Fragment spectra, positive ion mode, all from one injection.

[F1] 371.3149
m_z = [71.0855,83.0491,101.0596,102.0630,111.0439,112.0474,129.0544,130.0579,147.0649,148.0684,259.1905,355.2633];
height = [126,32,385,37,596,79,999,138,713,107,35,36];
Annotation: Putatively Di(2-ethylhexyl) adipate (C22H42O4, [M+H]+): CCCCC(CC)COC(=O)CCCCC(=O)OCC(CC)CCCC Stereochemistry is not determined. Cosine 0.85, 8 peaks. It comes off at 18.6 min. Collision energy 25.
Assigned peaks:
- m/z 259.1905 C14H27O4+ (*OC(=O)CCCCC(=O)OCC(CC)CCCC)
- m/z 147.0649 C6H11O4+
- m/z 129.0544 C6H9O3+
- m/z 111.0439 C6H7O2+
- m/z 101.0596 C5H9O2+
- m/z 83.0491 C5H7O+
- m/z 71.0855 C5H11+

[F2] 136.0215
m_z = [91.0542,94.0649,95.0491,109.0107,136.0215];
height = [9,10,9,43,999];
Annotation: The ion is C7H6NS+. It comes off at 18.6 min. Collision energy 25.
Assigned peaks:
- m/z 136.0215 precursor
- m/z 109.0107 C6H5S+ (HCN lost)

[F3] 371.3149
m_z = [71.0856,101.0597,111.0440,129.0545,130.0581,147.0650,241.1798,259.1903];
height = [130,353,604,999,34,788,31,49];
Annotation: [M+H]+, C22H42O4, CCCCC(CC)COC(=O)CCCCC(=O)OCC(CC)CCCC, Di(2-ethylhexyl) adipate [level 2] No standard was run, so an isomer is possible. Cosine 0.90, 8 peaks. It comes off at 18.8 min. Collision energy 25.
Assigned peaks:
- m/z 259.1903 C14H27O4+ (*OC(=O)CCCCC(=O)OCC(CC)CCCC)
- m/z 241.1798 C14H25O3+ (*C(=O)CCCCC(=O)OCC(CC)CCCC)
- m/z 147.0650 C6H11O4+
- m/z 129.0545 C6H9O3+
- m/z 111.0440 C6H7O2+
- m/z 101.0597 C5H9O2+
- m/z 71.0856 C5H11+

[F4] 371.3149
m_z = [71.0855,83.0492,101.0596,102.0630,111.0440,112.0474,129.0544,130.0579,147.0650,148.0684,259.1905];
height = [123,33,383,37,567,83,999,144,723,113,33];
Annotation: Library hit: Di(2-ethylhexyl) adipate; C22H42O4; [M+H]+; CCCCC(CC)COC(=O)CCCCC(=O)OCC(CC)CCCC. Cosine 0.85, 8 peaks. It comes off at 18.8 min. Collision energy 25.
Assigned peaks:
- m/z 259.1905 C14H27O4+ (*OC(=O)CCCCC(=O)OCC(CC)CCCC)
- m/z 147.0650 C6H11O4+
- m/z 129.0544 C6H9O3+
- m/z 111.0440 C6H7O2+
- m/z 101.0596 C5H9O2+
- m/z 83.0492 C5H7O+
- m/z 71.0855 C5H11+

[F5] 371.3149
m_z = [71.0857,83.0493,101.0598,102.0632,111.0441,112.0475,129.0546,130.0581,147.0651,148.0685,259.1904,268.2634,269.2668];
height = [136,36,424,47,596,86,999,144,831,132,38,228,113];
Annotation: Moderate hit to Di(2-ethylhexyl) adipate, CCCCC(CC)COC(=O)CCCCC(=O)OCC(CC)CCCC; C22H42O4 as [M+H]+. The formula is firmer than the structure. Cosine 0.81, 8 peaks. It comes off at 18.9 min. Collision energy 25.
Assigned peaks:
- m/z 259.1904 C14H27O4+
- m/z 147.0651 C6H11O4+
- m/z 129.0546 C6H9O3+
- m/z 111.0441 C6H7O2+
- m/z 101.0598 C5H9O2+
- m/z 83.0493 C5H7O+
- m/z 71.0857 C5H11+

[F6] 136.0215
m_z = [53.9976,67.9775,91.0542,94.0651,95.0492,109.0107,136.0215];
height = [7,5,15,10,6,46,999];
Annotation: The ion is C7H6NS+. It comes off at 18.9 min. Collision energy 25.
Assigned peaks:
- m/z 136.0215 precursor
- m/z 109.0107 C6H5S+ (HCN lost)

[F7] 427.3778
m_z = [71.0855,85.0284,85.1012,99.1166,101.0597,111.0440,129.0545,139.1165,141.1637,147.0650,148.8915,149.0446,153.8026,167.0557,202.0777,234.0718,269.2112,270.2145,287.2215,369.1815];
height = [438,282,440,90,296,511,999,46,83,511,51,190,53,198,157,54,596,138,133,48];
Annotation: C26H51O4+; most likely C26H50O4 as [M+H]+. No structure assigned. It comes off at 18.9 min. Collision energy 25.
Candidates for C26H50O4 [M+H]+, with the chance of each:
- bis(8-methylnonyl) hexanedioate, CC(C)CCCCCCCOC(=O)CCCCC(=O)OCCCCCCCC(C)C (21%)
- didecyl hexanedioate, CCCCCCCCCCOC(=O)CCCCC(=O)OCCCCCCCCCC (5%)
- CC(C)CCCC(C)CCOC(=O)CCCCC(=O)OCCC(C)CCCC(C)C (in silico) (4%)
- bis(5-methyl-2-propan-2-ylhexyl) hexanedioate, CC(C)CCC(COC(=O)CCCCC(=O)OCC(CCC(C)C)C(C)C)C(C)C (4%)
- bis(2-ethyloctyl) hexanedioate, CCCCCCC(CC)COC(=O)CCCCC(=O)OCC(CC)CCCCCC (4%)
- something else (62%)
Assigned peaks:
- m/z 287.2215 C16H31O4+
- m/z 269.2112 C16H29O3+
- m/z 147.0650 C6H11O4+
- m/z 141.1637 C10H21+
- m/z 129.0545 C6H9O3+
- m/z 111.0440 C6H7O2+
- m/z 101.0597 C5H9O2+
- m/z 99.1166 C7H15+
- m/z 85.1012 C6H13+
- m/z 85.0284 C4H5O2+
- m/z 71.0855 C5H11+

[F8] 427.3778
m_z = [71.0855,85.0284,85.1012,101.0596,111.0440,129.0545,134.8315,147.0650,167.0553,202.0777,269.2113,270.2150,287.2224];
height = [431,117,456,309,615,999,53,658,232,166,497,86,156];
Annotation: C26H51O4+; most likely C26H50O4 as [M+H]+. No structure assigned. Likely class: Fatty Acyls. It comes off at 19.0 min. Collision energy 25.
Candidates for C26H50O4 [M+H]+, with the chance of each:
- bis(8-methylnonyl) hexanedioate, CC(C)CCCCCCCOC(=O)CCCCC(=O)OCCCCCCCC(C)C (21%)
- didecyl hexanedioate, CCCCCCCCCCOC(=O)CCCCC(=O)OCCCCCCCCCC (5%)
- CC(C)CCCC(C)CCOC(=O)CCCCC(=O)OCCC(C)CCCC(C)C (in silico) (4%)
- bis(5-methyl-2-propan-2-ylhexyl) hexanedioate, CC(C)CCC(COC(=O)CCCCC(=O)OCC(CCC(C)C)C(C)C)C(C)C (4%)
- bis(2-ethyloctyl) hexanedioate, CCCCCCC(CC)COC(=O)CCCCC(=O)OCC(CC)CCCCCC (4%)
- something else (62%)
Assigned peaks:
- m/z 287.2224 C16H31O4+
- m/z 269.2113 C16H29O3+
- m/z 147.0650 C6H11O4+
- m/z 129.0545 C6H9O3+
- m/z 111.0440 C6H7O2+
- m/z 101.0596 C5H9O2+
- m/z 85.1012 C6H13+
- m/z 85.0284 C4H5O2+
- m/z 71.0855 C5H11+

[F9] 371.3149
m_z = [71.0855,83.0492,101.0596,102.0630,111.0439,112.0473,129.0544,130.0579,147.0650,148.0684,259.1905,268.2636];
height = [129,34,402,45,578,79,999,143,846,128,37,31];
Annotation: Level 3: C22H42O4 | [M+H]+ | Di(2-ethylhexyl) adipate or isomer | C(C)C(CCCC)COC(=O)CCCCC(=O)OCC(CC)CCCC. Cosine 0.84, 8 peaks. It comes off at 19.1 min. Collision energy 25.
Assigned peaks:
- m/z 259.1905 C14H27O4+
- m/z 147.0650 C6H11O4+
- m/z 129.0544 C6H9O3+
- m/z 111.0439 C6H7O2+
- m/z 101.0596 C5H9O2+
- m/z 83.0492 C5H7O+
- m/z 71.0855 C5H11+

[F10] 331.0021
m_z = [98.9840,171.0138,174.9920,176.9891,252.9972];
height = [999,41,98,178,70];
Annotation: No confident match or formula. It comes off at 19.1 min. Collision energy 25.

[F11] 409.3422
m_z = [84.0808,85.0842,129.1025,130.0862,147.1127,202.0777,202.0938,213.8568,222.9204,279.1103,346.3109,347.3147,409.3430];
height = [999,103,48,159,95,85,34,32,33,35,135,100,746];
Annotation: C24H45N2O3+; most likely C24H44N2O3 as [M+H]+. No structure assigned. Likely class: Carboxylic acids and derivatives. It comes off at 19.2 min. Collision energy 25.
Assigned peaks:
- m/z 409.3430 precursor
- m/z 346.3109 C23H40NO+ (CH5NO2 lost)
- m/z 147.1127 C6H15N2O2+
- m/z 130.0862 C6H12NO2+
- m/z 129.1025 C6H13N2O+
- m/z 84.0808 C5H10N+

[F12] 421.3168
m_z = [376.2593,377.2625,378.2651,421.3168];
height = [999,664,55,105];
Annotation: Not annotated. It comes off at 19.2 min. Collision energy 25.

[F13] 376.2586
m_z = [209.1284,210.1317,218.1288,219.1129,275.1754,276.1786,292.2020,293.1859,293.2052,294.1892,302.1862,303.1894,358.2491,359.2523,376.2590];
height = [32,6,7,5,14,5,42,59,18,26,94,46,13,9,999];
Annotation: C21H34N3O3+; most likely C21H33N3O3 as [M+H]+. No structure assigned. It comes off at 19.3 min. Collision energy 25.
Candidates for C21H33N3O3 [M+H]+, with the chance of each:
- CC(C)(C)C(=O)Nc1cc(NC(=O)C(C)(C)C)cc(NC(=O)C(C)(C)C)c1 (58%)
- something else (42%)
Assigned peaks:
- m/z 376.2590 precursor
- m/z 358.2491 C21H32N3O2+ (H2O lost)
- m/z 302.1862 C17H24N3O2+ (C4H10O lost)
- m/z 293.1859 C16H25N2O3+ (C5H9N lost)
- m/z 292.2020 C16H26N3O2+ (C5H8O lost)
- m/z 275.1754 C16H23N2O2+
- m/z 219.1129 C12H15N2O2+
- m/z 218.1288 C12H16N3O+
- m/z 209.1284 C11H17N2O2+

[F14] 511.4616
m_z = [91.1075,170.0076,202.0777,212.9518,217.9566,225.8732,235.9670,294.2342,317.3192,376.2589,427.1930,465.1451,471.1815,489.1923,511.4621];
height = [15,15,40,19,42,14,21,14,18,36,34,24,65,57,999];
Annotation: Unassigned. It comes off at 19.3 min. Collision energy 25.

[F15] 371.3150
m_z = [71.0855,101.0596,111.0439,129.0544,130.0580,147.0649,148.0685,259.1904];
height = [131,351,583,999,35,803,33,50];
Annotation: Level 2: Di(2-ethylhexyl) adipate | C22H42O4 | [M+H]+ | CCCCC(CC)COC(=O)CCCCC(=O)OCC(CC)CCCC. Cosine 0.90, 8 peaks. It comes off at 19.4 min. Collision energy 25.
Assigned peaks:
- m/z 259.1904 C14H27O4+ (*OC(=O)CCCCC(=O)OCC(CC)CCCC)
- m/z 147.0649 C6H11O4+
- m/z 129.0544 C6H9O3+
- m/z 111.0439 C6H7O2+
- m/z 101.0596 C5H9O2+
- m/z 71.0855 C5H11+

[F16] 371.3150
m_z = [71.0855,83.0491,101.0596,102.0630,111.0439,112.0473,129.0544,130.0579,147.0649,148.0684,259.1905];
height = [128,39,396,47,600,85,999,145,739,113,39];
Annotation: Neutral formula C22H42O4 ([M+H]+); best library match Di(2-ethylhexyl) adipate, SMILES CCCCC(CC)COC(=O)CCCCC(=O)OCC(CC)CCCC. No standard was run, so an isomer is possible. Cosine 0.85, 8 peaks. It comes off at 19.4 min. Collision energy 25.
Assigned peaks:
- m/z 259.1905 C14H27O4+ (*OC(=O)CCCCC(=O)OCC(CC)CCCC)
- m/z 147.0649 C6H11O4+
- m/z 129.0544 C6H9O3+
- m/z 111.0439 C6H7O2+
- m/z 101.0596 C5H9O2+
- m/z 83.0491 C5H7O+
- m/z 71.0855 C5H11+

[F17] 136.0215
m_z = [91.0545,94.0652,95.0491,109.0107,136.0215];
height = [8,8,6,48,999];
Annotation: The ion is C7H6NS+. It comes off at 19.4 min. Collision energy 25.
Assigned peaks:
- m/z 136.0215 precursor
- m/z 109.0107 C6H5S+ (HCN lost)

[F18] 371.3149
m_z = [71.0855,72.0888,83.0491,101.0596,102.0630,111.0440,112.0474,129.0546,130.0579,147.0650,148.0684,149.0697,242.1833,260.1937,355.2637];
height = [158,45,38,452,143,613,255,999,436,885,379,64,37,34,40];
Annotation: Formula C22H42O4, ion [M+H]+. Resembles Di(2-ethylhexyl) adipate (O=C(CCCCC(=O)OCC(CC)CCCC)OCC(CC)CCCC) but not peak for peak; possibly an isomer. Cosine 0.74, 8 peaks. It comes off at 19.4 min. Collision energy 25.
Assigned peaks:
- m/z 147.0650 C6H11O4+
- m/z 129.0546 C6H9O3+
- m/z 111.0440 C6H7O2+
- m/z 101.0596 C5H9O2+
- m/z 83.0491 C5H7O+
- m/z 71.0855 C5H11+

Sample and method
Organism: Homo sapiens
MS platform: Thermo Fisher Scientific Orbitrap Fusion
Run details: clinical group: maternal vitamin D sufficient (25-D >45 ng/mL); extract: methanol; material: infant stool; vitamin d status: High; sample source: Infant Stool MS Ionization; chromatography: Reversed phase; Phenomenex Luna C18 (100 mm x 1 mm, 3-micron, 100 angstrom Pore)
Project: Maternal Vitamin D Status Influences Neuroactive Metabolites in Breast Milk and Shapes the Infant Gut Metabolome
